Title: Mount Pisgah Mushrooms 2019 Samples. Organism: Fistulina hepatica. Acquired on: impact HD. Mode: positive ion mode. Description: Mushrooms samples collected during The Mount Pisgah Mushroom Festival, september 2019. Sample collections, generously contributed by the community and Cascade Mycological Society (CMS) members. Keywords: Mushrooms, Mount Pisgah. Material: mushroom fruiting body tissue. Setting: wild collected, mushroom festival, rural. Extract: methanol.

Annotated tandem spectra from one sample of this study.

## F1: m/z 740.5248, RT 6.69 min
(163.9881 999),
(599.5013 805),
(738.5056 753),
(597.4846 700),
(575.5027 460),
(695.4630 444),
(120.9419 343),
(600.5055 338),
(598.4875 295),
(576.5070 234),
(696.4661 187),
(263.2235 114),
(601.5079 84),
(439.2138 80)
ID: Fragments are those of a phosphatidylethanolamine. Mass fits PE 36:4, C41H74NO8P, as [M+H]+.
Annotated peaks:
  263.2235: C17H29NO+•
  575.5027: C37H67O4+
  599.5013: C39H67O4+
  695.4630: C39H68O8P+ (loss of C2H7N)

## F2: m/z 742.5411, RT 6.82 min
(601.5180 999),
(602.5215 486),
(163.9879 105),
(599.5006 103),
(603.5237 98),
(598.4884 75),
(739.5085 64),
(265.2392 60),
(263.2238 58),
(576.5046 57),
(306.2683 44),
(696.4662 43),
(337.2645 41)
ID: Level 3: PE 36:3 | C41H76NO8P | [M+H]+.
Annotated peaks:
  599.5006: C39H67O4+
  601.5180: C39H69O4+

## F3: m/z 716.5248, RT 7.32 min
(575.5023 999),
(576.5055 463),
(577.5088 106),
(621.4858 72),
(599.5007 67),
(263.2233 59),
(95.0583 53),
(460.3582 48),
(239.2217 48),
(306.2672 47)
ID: Lipid: PE 34:2 (C39H74NO8P, [M+H]+). Sum composition; the individual chains are not resolved.
Annotated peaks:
  575.5023: C37H67O4+
  621.4858: C34H70O7P+ (loss of C5H5NO)

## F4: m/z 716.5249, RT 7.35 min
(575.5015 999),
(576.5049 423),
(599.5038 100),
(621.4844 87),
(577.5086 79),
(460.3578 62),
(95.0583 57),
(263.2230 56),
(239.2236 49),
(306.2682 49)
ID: phosphatidylethanolamine; PE 34:2; C39H74NO8P; [M+H]+.
Annotated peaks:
  263.2230: C14H31O4+
  575.5015: C37H67O4+
  621.4844: C34H70O7P+ (loss of C5H5NO)

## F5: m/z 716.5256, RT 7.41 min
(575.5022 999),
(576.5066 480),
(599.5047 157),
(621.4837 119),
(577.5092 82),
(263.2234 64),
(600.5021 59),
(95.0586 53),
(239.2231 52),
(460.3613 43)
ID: phosphatidylethanolamine; PE 34:2; C39H74NO8P; [M+H]+.
Annotated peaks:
  575.5022: C37H67O4+
  621.4837: C34H70O7P+ (loss of C5H5NO)
